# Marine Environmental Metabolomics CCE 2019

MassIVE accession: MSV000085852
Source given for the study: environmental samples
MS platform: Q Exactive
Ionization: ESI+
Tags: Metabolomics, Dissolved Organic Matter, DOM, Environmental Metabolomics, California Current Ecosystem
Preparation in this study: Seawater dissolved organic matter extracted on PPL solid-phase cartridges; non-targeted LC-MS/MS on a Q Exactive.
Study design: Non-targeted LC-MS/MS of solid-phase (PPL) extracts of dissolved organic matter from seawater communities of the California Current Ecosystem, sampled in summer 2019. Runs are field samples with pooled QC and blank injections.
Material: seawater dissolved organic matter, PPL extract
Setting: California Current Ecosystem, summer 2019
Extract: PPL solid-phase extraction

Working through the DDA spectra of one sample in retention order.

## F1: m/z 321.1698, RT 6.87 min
strong (>30%): 257.1539 [C17H21O2+] 275.1648 [C17H23O3+] 285.1490 [C18H21O3+] 303.1596 [C18H23O4+] 321.1705 [precursor]
medium (5-30%): 107.0860 [C8H11+] 119.0859 [C9H11+] 157.1012 [C12H13+] 171.1170 [C13H15+] 173.0961 [C12H13O+] 215.1431 [C15H19O+] 243.1380 [C16H19O2+] 261.1481 303.2001
Best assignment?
Composition C18H25O5+; not identified further.

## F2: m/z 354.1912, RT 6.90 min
strong (>30%): 84.0450 179.1068 [C11H15O2+] 203.1069 [C13H15O2+] 221.1173 [C13H17O3+] 245.1538 [C16H21O2+] 253.1437 [C14H21O4+] 273.1487 [C17H21O3+] 291.1593 [C17H23O4+] 301.1436 [C18H21O4+] 319.1543 [C18H23O5+] 337.1645 [C18H25O6+]
medium (5-30%): 133.1013 151.1119 [C10H15O+] 231.1381 [C15H19O2+]
What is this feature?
Composition C18H28NO6+; not identified further.

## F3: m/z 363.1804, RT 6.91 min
strong (>30%): 149.0597 [C9H9O2+] 161.0963 [C11H13O+] 191.0703 [C11H11O3+] 257.1540 [C17H21O2+] 271.1703 [C18H23O2+] 281.1548 [C19H21O2+] 285.1482 299.1637 317.1761 [C19H25O4+] 327.1593 [C20H23O4+] 345.1694 [C20H25O5+] 363.1819 [precursor]
medium (5-30%): 135.0807 [C9H11O+] 149.0962 [C10H13O+]
What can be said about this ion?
Composition C20H27O6+; not identified further.

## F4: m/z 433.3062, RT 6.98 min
strong (>30%): 433.3068 [precursor]
medium (5-30%): 93.0704 [C7H9+] 105.0703 [C8H9+] 107.0858 [C8H11+] 110.0969 [C7H12N+] 133.1013 150.1278 [C10H16N+] 156.1022 [C8H14NO2+] 161.0963 [C11H13O+] 170.1177 [C9H16NO2+] 203.1431 [C14H19O+] 415.2958 [C25H39N2O3+]
weak (<5%): 135.0805 [C9H11O+] 161.1325 [C12H17+]
What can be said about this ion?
Composition C25H41N2O4+; not identified further.

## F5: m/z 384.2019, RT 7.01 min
strong (>30%): 303.1596 [C18H23O4+] 307.1539 [C17H23O5+] 321.1702 [C18H25O5+] 349.1649 [C19H25O6+] 367.1753 [C19H27O7+]
medium (5-30%): 119.0857 [C9H11+] 135.1169 [C10H15+] 243.1381 [C16H19O2+] 271.1334 [C17H19O3+] 285.1490 [C18H21O3+] 289.1441 [C17H21O4+] 331.1542 [C19H23O5+] 331.1913 366.2798
Annotation?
C19H30NO7+; most likely C19H26O7 as [M+NH4]+. No structure assigned.

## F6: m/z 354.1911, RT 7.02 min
strong (>30%): 273.1490 [C17H21O3+] 291.1596 [C17H23O4+] 301.1437 [C18H21O4+] 319.1545 [C18H23O5+] 337.1648 [C18H25O6+]
medium (5-30%): 203.1070 [C13H15O2+] 221.1166 231.1382 [C15H19O2+] 245.1537 [C16H21O2+] 255.1380 [C17H19O2+] 259.1335 [C16H19O3+] 277.1439 [C16H21O4+] 319.1906 337.1270
What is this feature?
C18H28NO6+; most likely C18H24O6 as [M+NH4]+. No structure assigned.

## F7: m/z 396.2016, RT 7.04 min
strong (>30%): 301.1436 [C18H21O4+] 315.1593 [C19H23O4+] 333.1699 [C19H25O5+] 343.1542 [C20H23O5+] 361.1645 [C20H25O6+] 379.1756 [C20H27O7+]
medium (5-30%): 255.1383 [C17H19O2+] 269.1537 [C18H21O2+] 273.1487 [C17H21O3+] 283.1331 [C18H19O3+] 287.1643 [C18H23O3+] 297.1488 [C19H21O3+] 319.1546 [C18H23O5+] 361.2018
What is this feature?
C20H30NO7+; most likely C20H26O7 as [M+NH4]+. No structure assigned.

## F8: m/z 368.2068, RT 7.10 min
strong (>30%): 101.0602 [C5H9O2+] 333.1695 [C19H25O5+] 350.2844
medium (5-30%): 105.0704 [C8H9+] 136.1122 176.1435 [C12H18N+] 259.1695 [C17H23O2+] 287.1641 [C18H23O3+] 305.1382 [C17H21O5+] 305.1750 [C18H25O4+] 315.1590 [C19H23O4+] 333.1329 351.1429 351.1803 [C19H27O6+]
What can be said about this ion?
C19H30NO6+; most likely C19H26O6 as [M+NH4]+. No structure assigned.

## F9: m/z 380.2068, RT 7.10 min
strong (>30%): 299.1648 [C19H23O3+] 317.1752 [C19H25O4+] 327.1595 [C20H23O4+] 345.1703 [C20H25O5+] 363.1807 [C20H27O6+]
medium (5-30%): 257.1533 [C17H21O2+] 271.1698 [C18H23O2+] 281.1533 285.1489 [C18H21O3+] 303.1599 [C18H23O4+] 317.1388 [C18H21O5+] 345.1329 363.1425 380.2090 [precursor]
Best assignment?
C20H30NO6+; most likely C20H26O6 as [M+NH4]+. No structure assigned.

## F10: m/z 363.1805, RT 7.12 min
strong (>30%): 271.1697 [C18H23O2+] 281.1539 [C19H21O2+] 285.1489 [C18H21O3+] 299.1638 317.1752 [C19H25O4+] 327.1591 [C20H23O4+] 345.1703 [C20H25O5+] 363.1806 [precursor]
medium (5-30%): 107.0860 [C8H11+] 135.0805 [C9H11O+] 145.1011 239.1438 [C17H19O+] 257.1538 [C17H21O2+] 303.1598 [C18H23O4+]
Identity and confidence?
C20H27O6+; most likely C20H26O6 as [M+H]+. No structure assigned.

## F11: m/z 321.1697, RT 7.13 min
strong (>30%): 243.1383 [C16H19O2+] 257.1539 [C17H21O2+] 261.1494 [C16H21O3+] 275.1649 [C17H23O3+] 285.1493 [C18H21O3+] 303.1600 [C18H23O4+] 321.1707 [precursor]
medium (5-30%): 119.0859 [C9H11+] 157.1013 [C12H13+] 159.1170 [C12H15+] 171.1167 [C13H15+] 187.1118 [C13H15O+] 215.1427 [C15H19O+] 245.1172 [C15H17O3+]
Best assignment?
Composition C18H25O5+; not identified further.

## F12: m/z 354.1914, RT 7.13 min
strong (>30%): 245.1537 [C16H21O2+] 259.1335 [C16H19O3+] 273.1488 [C17H21O3+] 291.1595 [C17H23O4+] 301.1437 [C18H21O4+] 319.1544 [C18H23O5+] 337.1649 [C18H25O6+]
medium (5-30%): 131.0857 [C10H11+] 173.1326 [C13H17+] 217.1227 [C14H17O2+] 231.1382 [C15H19O2+] 255.1382 [C17H19O2+] 277.1438 [C16H21O4+] 319.1906
What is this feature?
C18H28NO6+; most likely C18H24O6 as [M+NH4]+. No structure assigned.

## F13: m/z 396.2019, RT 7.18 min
strong (>30%): 301.1435 [C18H21O4+] 315.1590 [C19H23O4+] 319.1546 [C18H23O5+] 333.1698 [C19H25O5+] 343.1538 [C20H23O5+] 361.1645 [C20H25O6+] 379.1751 [C20H27O7+]
medium (5-30%): 255.1386 [C17H19O2+] 269.1541 [C18H21O2+] 273.1486 [C17H21O3+] 287.1643 [C18H23O3+] 297.1489 [C19H21O3+] 343.1915 361.2025
Best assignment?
C20H30NO7+; most likely C20H26O7 as [M+NH4]+. No structure assigned.

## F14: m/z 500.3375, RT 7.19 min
strong (>30%): 482.3270 [C30H44NO4+] 500.3378 [precursor]
medium (5-30%): 79.0549 [C6H7+] 81.0705 [C6H9+] 91.0548 [C7H7+] 93.0704 [C7H9+] 95.0861 [C7H11+] 105.0703 [C8H9+] 107.0860 [C8H11+] 110.0968 [C7H12N+] 131.0858 [C10H11+] 156.1021 [C8H14NO2+] 344.2221 [C21H30NO3+]
weak (<5%): 119.0857 [C9H11+]
Which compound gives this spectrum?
Composition C30H46NO5+; not identified further.

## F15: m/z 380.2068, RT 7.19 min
strong (>30%): 299.1647 [C19H23O3+] 317.1752 [C19H25O4+] 327.1593 [C20H23O4+] 345.1702 [C20H25O5+] 363.1809 [C20H27O6+]
medium (5-30%): 95.0861 [C7H11+] 110.0969 185.1324 [C14H17+] 213.1275 [C15H17O+] 271.1697 [C18H23O2+] 281.1541 [C19H21O2+] 285.1489 [C18H21O3+] 345.1328 363.1422
What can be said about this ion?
Composition C20H30NO6+; not identified further.

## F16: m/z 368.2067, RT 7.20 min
strong (>30%): 101.0602 [C5H9O2+] 287.1646 [C18H23O3+] 305.1753 [C18H25O4+] 315.1594 [C19H23O4+] 333.1700 [C19H25O5+] 351.1807 [C19H27O6+]
medium (5-30%): 245.1535 [C16H21O2+] 259.1691 [C17H23O2+] 269.1537 [C18H21O2+] 273.1489 [C17H21O3+] 291.1592 [C17H23O4+] 305.1386 [C17H21O5+] 333.1332 351.1429
What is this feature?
C19H30NO6+; most likely C19H26O6 as [M+NH4]+. No structure assigned.

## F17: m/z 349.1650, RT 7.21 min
strong (>30%): 107.0860 [C8H11+] 145.1013 157.1012 [C12H13+] 197.1326 [C15H17+] 225.1275 [C16H17O+] 243.1382 [C16H19O2+] 257.1536 [C17H21O2+] 271.1331 [C17H19O3+] 285.1490 [C18H21O3+] 303.1594 [C18H23O4+] 313.1436 [C19H21O4+] 331.1539 [C19H23O5+] 331.1907 349.1642 [precursor]
Best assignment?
C19H25O6+; most likely C19H24O6 as [M+H]+. No structure assigned.

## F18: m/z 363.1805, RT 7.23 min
strong (>30%): 107.0862 [C8H11+] 271.1696 [C18H23O2+] 285.1487 [C18H21O3+] 299.1645 [C19H23O3+] 317.1748 [C19H25O4+] 327.1596 [C20H23O4+] 345.1703 [C20H25O5+] 363.1803 [precursor]
medium (5-30%): 119.0860 [C9H11+] 145.1014 171.1172 [C13H15+] 257.1538 [C17H21O2+] 281.1544 [C19H21O2+] 303.1593 [C18H23O4+]
Identity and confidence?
Composition C20H27O6+; not identified further.

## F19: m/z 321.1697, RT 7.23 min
strong (>30%): 126.0223 243.1382 [C16H19O2+] 257.1537 [C17H21O2+] 275.1647 [C17H23O3+] 285.1489 [C18H21O3+] 303.1593 [C18H23O4+] 321.1701 [precursor]
medium (5-30%): 107.0860 [C8H11+] 119.0858 [C9H11+] 145.1015 159.1169 [C12H15+] 187.1119 [C13H15O+] 215.1425 261.1487 [C16H21O3+]
Annotation?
C18H25O5+; most likely C18H24O5 as [M+H]+. No structure assigned.

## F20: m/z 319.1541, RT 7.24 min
strong (>30%): 255.1384 [C17H19O2+] 273.1489 [C17H21O3+] 301.1436 [C18H21O4+] 319.1540 [precursor]
medium (5-30%): 119.0859 [C9H11+] 145.1013 157.1012 [C12H13+] 171.1170 [C13H15+] 213.1279 [C15H17O+] 227.1433 [C16H19O+] 241.1227 [C16H17O2+] 259.1337 [C16H19O3+] 301.1789 301.2094
What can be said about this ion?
Composition C18H23O5+; not identified further.

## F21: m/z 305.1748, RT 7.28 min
strong (>30%): 109.0652 [C7H9O+] 151.0755 [C9H11O2+] 287.2058
medium (5-30%): 81.0706 [C6H9+] 111.0808 [C7H11O+] 153.0910 [C9H13O2+] 157.1015 [C12H13+] 171.1168 [C13H15+] 245.1535 [C16H21O2+] 259.1692 [C17H23O2+] 269.1539 [C18H21O2+] 287.1642 [C18H23O3+] 287.7081 305.1733 [precursor]
What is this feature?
Composition C18H25O4+; not identified further.

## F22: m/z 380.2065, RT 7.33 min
strong (>30%): 299.1643 [C19H23O3+] 317.1750 [C19H25O4+] 327.1591 [C20H23O4+] 345.1699 [C20H25O5+] 363.1810 [C20H27O6+]
medium (5-30%): 133.1014 257.1537 [C17H21O2+] 271.1696 [C18H23O2+] 281.1540 [C19H21O2+] 285.1487 [C18H21O3+] 303.1591 [C18H23O4+] 317.1378 345.1327 363.1425
Best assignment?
C20H30NO6+; most likely C20H26O6 as [M+NH4]+. No structure assigned.

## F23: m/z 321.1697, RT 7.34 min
strong (>30%): 107.0860 [C8H11+] 133.1014 145.1015 171.1171 [C13H15+] 233.1174 [C14H17O3+] 243.1379 [C16H19O2+] 257.1539 [C17H21O2+] 261.1487 [C16H21O3+] 275.1647 [C17H23O3+] 285.1497 [C18H21O3+] 302.2115 302.7136 303.1594 [C18H23O4+] 321.1700 [precursor]
Annotation?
C18H25O5+; most likely C18H24O5 as [M+H]+. No structure assigned.

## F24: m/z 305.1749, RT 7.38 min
strong (>30%): 173.0963 [C12H13O+] 245.1536 [C16H21O2+] 287.2066
medium (5-30%): 109.0652 [C7H9O+] 137.0598 [C8H9O2+] 201.1275 [C14H17O+] 227.1430 [C16H19O+] 229.1225 [C15H17O2+] 247.1329 [C15H19O3+] 259.1697 [C17H23O2+] 263.1643 [C16H23O3+] 287.1652 [C18H23O3+] 287.7080 305.1722 [precursor]
Identity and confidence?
Composition C18H25O4+; not identified further.

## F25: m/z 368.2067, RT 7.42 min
strong (>30%): 287.1641 [C18H23O3+] 305.1754 [C18H25O4+] 315.1595 [C19H23O4+] 333.1702 [C19H25O5+] 350.2844 351.1807 [C19H27O6+]
medium (5-30%): 243.1747 [C17H23O+] 245.1537 [C16H21O2+] 259.1693 [C17H23O2+] 269.1538 [C18H21O2+] 273.1490 [C17H21O3+] 305.1388 [C17H21O5+] 319.1549 [C18H23O5+] 351.1428
Annotation?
C19H30NO6+; most likely C19H26O6 as [M+NH4]+. No structure assigned.

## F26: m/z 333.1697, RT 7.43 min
strong (>30%): 173.0963 [C12H13O+] 269.1538 [C18H21O2+] 273.1124 [C16H17O4+] 283.1083 287.1646 [C18H23O3+] 315.1592 [C19H23O4+] 333.1700 [precursor]
medium (5-30%): 107.0859 [C8H11+] 109.0652 [C7H9O+] 145.1014 157.1014 [C12H13+] 171.1171 [C13H15+] 297.1488 [C19H21O3+] 315.1959
What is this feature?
Composition C19H25O5+; not identified further.

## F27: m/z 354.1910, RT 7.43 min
strong (>30%): 221.1172 [C13H17O3+] 273.1489 [C17H21O3+] 291.1591 [C17H23O4+] 301.1439 [C18H21O4+] 319.1546 [C18H23O5+] 337.1647 [C18H25O6+]
medium (5-30%): 133.1012 179.1064 [C11H15O2+] 203.1067 [C13H15O2+] 231.1383 [C15H19O2+] 245.1533 [C16H21O2+] 259.1335 [C16H19O3+] 277.1439 [C16H21O4+] 319.1907
What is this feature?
Composition C18H28NO6+; not identified further.

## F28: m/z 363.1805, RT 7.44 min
strong (>30%): 119.0858 [C9H11+] 157.1016 [C12H13+] 257.1539 [C17H21O2+] 271.1695 [C18H23O2+] 285.1488 [C18H21O3+] 299.1646 [C19H23O3+] 303.1596 [C18H23O4+] 317.1748 [C19H25O4+] 327.1593 [C20H23O4+] 345.1703 [C20H25O5+] 363.1806 [precursor]
medium (5-30%): 107.0859 [C8H11+] 171.1170 [C13H15+] 239.1434 [C17H19O+]
Which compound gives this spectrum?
Composition C20H27O6+; not identified further.

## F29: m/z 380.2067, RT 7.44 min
strong (>30%): 299.1646 [C19H23O3+] 317.1750 [C19H25O4+] 327.1592 [C20H23O4+] 331.1540 [C19H23O5+] 345.1698 [C20H25O5+] 363.1806 [C20H27O6+]
medium (5-30%): 257.1537 [C17H21O2+] 271.1696 [C18H23O2+] 281.1538 [C19H21O2+] 285.1490 [C18H21O3+] 303.1593 [C18H23O4+] 317.1386 [C18H21O5+] 363.1424 380.2101 [precursor]
Identity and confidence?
C20H30NO6+; most likely C20H26O6 as [M+NH4]+. No structure assigned.

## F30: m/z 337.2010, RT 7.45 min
strong (>30%): 97.0290 [C5H5O2+] 151.0755 [C9H11O2+] 235.1330 [C14H19O3+] 337.2005 [precursor]
medium (5-30%): 123.0807 [C8H11O+] 175.1120 [C12H15O+] 189.1277 [C13H17O+] 207.1380 [C13H19O2+] 217.1228 [C14H17O2+] 273.1487 [C17H21O3+] 305.1744 319.1536 319.1902 [C19H27O4+] 319.2273
What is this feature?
Composition C19H29O5+; not identified further.

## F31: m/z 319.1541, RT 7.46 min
strong (>30%): 95.0498 [C6H7O+] 155.0705 [C8H11O3+] 171.1171 [C13H15+] 255.1386 [C17H19O2+] 273.1494 [C17H21O3+] 301.1442 [C18H21O4+] 319.1543 [precursor]
medium (5-30%): 145.1015 157.1011 [C12H13+] 159.1172 [C12H15+] 213.1274 [C15H17O+] 227.1428 [C16H19O+] 301.1795 301.2060
Best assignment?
Composition C18H23O5+; not identified further.

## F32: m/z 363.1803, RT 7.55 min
strong (>30%): 107.0860 [C8H11+] 133.1012 145.1012 157.1014 [C12H13+] 257.1542 [C17H21O2+] 271.1695 [C18H23O2+] 281.1542 [C19H21O2+] 285.1488 [C18H21O3+] 299.1647 [C19H23O3+] 317.1750 [C19H25O4+] 327.1594 [C20H23O4+] 344.2399 345.1701 [C20H25O5+] 363.1806 [precursor]
Best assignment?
Composition C20H27O6+; not identified further.

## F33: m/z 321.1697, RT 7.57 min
strong (>30%): 107.0860 [C8H11+] 133.1012 145.1017 159.1167 [C12H15+] 161.0962 [C11H13O+] 173.0961 [C12H13O+] 175.1118 [C12H15O+] 243.1375 257.1538 [C17H21O2+] 261.1485 [C16H21O3+] 275.1642 [C17H23O3+] 285.1489 [C18H21O3+] 303.1592 [C18H23O4+] 321.1696 [precursor]
What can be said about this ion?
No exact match. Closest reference: artemisinin, CC1CCC2C(C)C(=O)OC3OC4(C)CCC1C32OO4 ([M+H-H2O]+ 265.1434), shifted by +56.0262 (+C3H4O). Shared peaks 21, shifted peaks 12. Ion formula C18H25O5+. The link is tentative.
